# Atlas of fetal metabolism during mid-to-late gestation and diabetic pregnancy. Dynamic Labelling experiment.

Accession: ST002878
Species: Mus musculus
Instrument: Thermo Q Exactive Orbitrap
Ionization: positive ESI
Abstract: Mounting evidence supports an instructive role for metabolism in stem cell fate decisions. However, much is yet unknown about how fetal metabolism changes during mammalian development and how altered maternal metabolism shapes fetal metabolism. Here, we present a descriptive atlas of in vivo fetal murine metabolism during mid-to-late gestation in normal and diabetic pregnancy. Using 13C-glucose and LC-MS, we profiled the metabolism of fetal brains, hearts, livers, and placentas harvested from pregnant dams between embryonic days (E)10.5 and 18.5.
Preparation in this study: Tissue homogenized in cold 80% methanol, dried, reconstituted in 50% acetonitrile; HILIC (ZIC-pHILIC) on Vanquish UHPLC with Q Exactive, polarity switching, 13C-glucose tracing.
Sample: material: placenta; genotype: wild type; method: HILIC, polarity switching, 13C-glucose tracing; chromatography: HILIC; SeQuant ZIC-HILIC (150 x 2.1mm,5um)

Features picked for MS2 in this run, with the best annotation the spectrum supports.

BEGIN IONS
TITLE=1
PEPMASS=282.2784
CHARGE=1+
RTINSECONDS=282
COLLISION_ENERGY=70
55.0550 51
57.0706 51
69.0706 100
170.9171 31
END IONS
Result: Ion formula C18H36NO+; adduct and structure open.

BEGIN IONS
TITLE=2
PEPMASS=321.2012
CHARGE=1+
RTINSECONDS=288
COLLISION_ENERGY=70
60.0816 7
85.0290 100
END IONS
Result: Level 4: C14H28N2O6 | [M+H]+.

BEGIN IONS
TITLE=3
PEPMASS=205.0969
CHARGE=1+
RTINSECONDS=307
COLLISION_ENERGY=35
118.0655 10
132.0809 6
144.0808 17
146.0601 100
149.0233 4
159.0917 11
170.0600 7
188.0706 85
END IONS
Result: [M+H]+, C11H12N2O2, NC(Cc1c[nH]c2ccccc12)C(=O)O, Tryptophan [level 2] The isomer O=C(O)CNCc1c[nH]c2ccccc12 fits about as well. (Organoheterocyclic compounds > Indoles and derivatives)

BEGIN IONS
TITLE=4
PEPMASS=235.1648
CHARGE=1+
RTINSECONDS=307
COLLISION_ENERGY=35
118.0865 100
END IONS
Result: Ion formula C10H23N2O4+; adduct and structure open.

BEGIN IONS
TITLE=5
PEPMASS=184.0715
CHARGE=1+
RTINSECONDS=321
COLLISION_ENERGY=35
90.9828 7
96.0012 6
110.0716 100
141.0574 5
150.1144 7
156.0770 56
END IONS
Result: Ion formula C7H10N3O3+; adduct and structure open.
Chance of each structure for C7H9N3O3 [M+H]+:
  42% 2-formamido-3-(1H-imidazol-5-yl)propanoic acid, O=CNC(Cc1cnc[nH]1)C(=O)O
  58% something else

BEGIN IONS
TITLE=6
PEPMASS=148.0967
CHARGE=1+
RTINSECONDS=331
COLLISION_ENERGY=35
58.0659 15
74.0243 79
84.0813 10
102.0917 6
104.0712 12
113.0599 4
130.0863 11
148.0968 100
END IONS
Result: [M+H]+, C6H13NO3, CC(O)C(C)C(N)C(=O)O, Hydroxyisoleucine [level 2]. Compound class: Organic acids and derivatives > Carboxylic acids and derivatives.

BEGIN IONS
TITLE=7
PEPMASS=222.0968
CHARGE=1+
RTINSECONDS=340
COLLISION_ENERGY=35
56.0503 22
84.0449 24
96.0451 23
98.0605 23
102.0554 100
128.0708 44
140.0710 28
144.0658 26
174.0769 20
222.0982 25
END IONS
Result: Ion formula C8H16NO6+; adduct and structure open.

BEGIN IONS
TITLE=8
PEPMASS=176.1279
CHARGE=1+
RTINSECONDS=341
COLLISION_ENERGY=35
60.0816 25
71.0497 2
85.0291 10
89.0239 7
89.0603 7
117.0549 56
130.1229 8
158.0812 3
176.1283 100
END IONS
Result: Ion formula C8H18NO3+; adduct and structure open.
Chance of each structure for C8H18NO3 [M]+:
  14% (3-carboxy-3-methoxypropyl)-trimethylazanium, COC(CC[N+](C)(C)C)C(=O)O
  6% COC(=O)C(O)CC[N+](C)(C)C (in silico)
  80% something else

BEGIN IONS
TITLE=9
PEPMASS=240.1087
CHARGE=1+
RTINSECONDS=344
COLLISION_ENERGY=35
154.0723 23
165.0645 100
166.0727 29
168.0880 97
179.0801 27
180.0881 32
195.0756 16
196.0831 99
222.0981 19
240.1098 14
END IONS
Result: Neutral formula C9H13N5O3 ([M+H]+); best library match Dihydrobiopterin, SMILES CC(O)C(O)C1=Nc2c(O)nc(=N)[nH]c2NC1. (Organoheterocyclic compounds / Pteridines and derivatives)

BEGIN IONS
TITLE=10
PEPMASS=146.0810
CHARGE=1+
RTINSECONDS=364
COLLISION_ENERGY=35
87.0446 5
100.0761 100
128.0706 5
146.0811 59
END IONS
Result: Ion C6H12NO3+, likely [M+H]+ of C6H11NO3; structure open. Likely class: Carboxylic acids and derivatives.

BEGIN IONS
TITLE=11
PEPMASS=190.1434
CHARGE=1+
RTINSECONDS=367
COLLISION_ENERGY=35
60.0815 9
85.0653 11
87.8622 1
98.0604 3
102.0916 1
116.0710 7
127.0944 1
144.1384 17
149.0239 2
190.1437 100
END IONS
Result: Ion formula C9H20NO3+; adduct and structure open.

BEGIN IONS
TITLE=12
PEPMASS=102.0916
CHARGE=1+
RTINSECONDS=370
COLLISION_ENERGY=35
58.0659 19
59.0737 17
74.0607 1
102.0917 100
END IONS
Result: Ion formula C5H12NO+; adduct and structure open. Likely class: Organonitrogen compounds.

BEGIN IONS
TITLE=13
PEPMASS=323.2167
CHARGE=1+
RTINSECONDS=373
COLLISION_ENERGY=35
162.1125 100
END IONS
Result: Ion formula C14H31N2O6+; adduct and structure open.

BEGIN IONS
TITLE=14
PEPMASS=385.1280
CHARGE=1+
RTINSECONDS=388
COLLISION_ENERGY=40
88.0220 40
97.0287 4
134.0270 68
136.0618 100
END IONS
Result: S-adenosylhomocysteine, Nc1ncnc2c1ncn2C1OC(CSCCC(N)C(=O)O)C(O)C1O or a close isomer (C14H20N6O5S, [M+H]+). Likely class: 5'-deoxyribonucleosides.
Chance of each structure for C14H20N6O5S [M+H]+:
  46% S-adenosylhomocysteine, Nc1ncnc2c1ncn2C1OC(CSCCC(N)C(=O)O)C(O)C1O
  54% something else

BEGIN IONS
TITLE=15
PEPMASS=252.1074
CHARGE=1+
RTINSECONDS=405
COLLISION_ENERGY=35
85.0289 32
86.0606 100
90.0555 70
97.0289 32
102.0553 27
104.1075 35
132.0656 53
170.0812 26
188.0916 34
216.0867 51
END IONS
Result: Ion C9H18NO7+, likely [M+H]+ of C9H17NO7; structure open.
Chance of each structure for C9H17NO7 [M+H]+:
  10% CC(NC(C=O)C(O)C(O)C(O)CO)C(=O)O
  6% N-(1-deoxy-fructopyranos-1-yl)-alanine betaine, CC(NCC1(O)OCC(O)C(O)C1O)C(=O)O
  5% N-(1-Deoxy-1-fructosyl)alanine, CC(NCC1(O)OC(CO)C(O)C1O)C(=O)O
  79% something else

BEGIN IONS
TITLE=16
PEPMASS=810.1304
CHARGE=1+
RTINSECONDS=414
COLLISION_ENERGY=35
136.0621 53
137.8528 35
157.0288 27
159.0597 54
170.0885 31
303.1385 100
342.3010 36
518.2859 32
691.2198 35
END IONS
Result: Acetyl-CoA, CC(=O)SCCNC(=O)CCNC(=O)C(O)C(C)(C)COP(=O)(O)OP(=O)(O)OCC1OC(n2cnc3c(N)ncnc32)C(O)C1OP(=O)(O)O or a close isomer (C23H38N7O17P3S, [M+H]+). Likely class: Fatty Acyls.
Chance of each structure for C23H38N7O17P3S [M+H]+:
  33% Acetyl-CoA, CC(=O)SCCNC(=O)CCNC(=O)C(O)C(C)(C)COP(=O)(O)OP(=O)(O)OCC1OC(n2cnc3c(N)ncnc32)C(O)C1OP(=O)(O)O
  8% CC(C)(COP(=O)(O)OP(=O)(O)OCC1OC(n2cnc3c(N)ncnc32)C(O)C1OP(=O)(O)O)C(O)C(=O)NCCC(=O)NCCSCC=O
  5% CC(=O)SCCNC(=O)CCNC(=O)C(O)C(C)(C)COP(=O)(O)OP(=O)(O)OCC1OC(n2cnc3c(N)ncnc32)C(OP(=O)(O)O)C1O
  3% CC(C)(COP(=O)(O)OP(=O)(O)OCC1OC(n2cnc3c(N)ncnc32)C(O)C1OP(=O)(O)O)CC(=O)NCCC(=O)NCCSCC(=O)O (in silico)
  51% something else

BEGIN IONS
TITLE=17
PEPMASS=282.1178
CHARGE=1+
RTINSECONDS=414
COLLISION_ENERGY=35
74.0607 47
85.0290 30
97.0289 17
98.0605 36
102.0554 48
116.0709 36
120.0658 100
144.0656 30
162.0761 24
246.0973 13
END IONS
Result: Ion C10H20NO8+, likely [M+H]+ of C10H19NO8; structure open.
Chance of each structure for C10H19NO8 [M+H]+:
  17% CC(O)C(NC1OC(CO)C(O)C(O)C1O)C(=O)O
  10% O-(alpha-mannosyl)-threonine, CC(OC1OC(CO)C(O)C(O)C1O)C(N)C(=O)O
  5% CC(O)C(NC1(CO)OC(CO)C(O)C1O)C(=O)O
  68% something else

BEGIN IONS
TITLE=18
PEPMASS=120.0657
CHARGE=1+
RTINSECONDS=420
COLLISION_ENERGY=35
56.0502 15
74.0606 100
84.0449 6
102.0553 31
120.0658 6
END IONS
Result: Ion C4H10NO3+, likely [M+H]+ of C4H9NO3; structure open. Likely class: Carboxylic acids and derivatives.
Chance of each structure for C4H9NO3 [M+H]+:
  16% threonine, CC(O)C(N)C(=O)O
  84% something else

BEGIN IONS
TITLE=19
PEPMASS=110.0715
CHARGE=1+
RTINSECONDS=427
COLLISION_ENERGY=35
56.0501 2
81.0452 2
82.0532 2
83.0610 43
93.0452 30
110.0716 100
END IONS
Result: Ion C5H8N3+, likely [M+H]+ of C5H7N3; structure open.
Chance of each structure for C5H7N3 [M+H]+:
  7% 2-(1H-imidazol-5-yl)ethenamine, NC=Cc1cnc[nH]1
  4% 3,4-diaminopyridine, N=c1cc[nH]cc1N
  89% something else

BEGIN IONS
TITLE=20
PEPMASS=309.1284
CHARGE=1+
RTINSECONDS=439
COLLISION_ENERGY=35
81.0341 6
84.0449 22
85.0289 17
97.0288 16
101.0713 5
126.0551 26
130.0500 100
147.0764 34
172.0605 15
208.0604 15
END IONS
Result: Ion C11H21N2O8+, likely [M+H]+ of C11H20N2O8; structure open. Likely class: Carboxylic acids and derivatives.
Chance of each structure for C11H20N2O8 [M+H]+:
  12% NC(=O)CCC(NCC1(O)OCC(O)C(O)C1O)C(=O)O
  10% NC(=O)CCC(NCC(=O)C(O)C(O)C(O)CO)C(=O)O
  9% NC(=O)CCC(NC(C=O)C(O)C(O)C(O)CO)C(=O)O (in silico)
  5% NC(=O)CCC(NC1OC(CO)C(O)C(O)C1O)C(=O)O
  64% something else
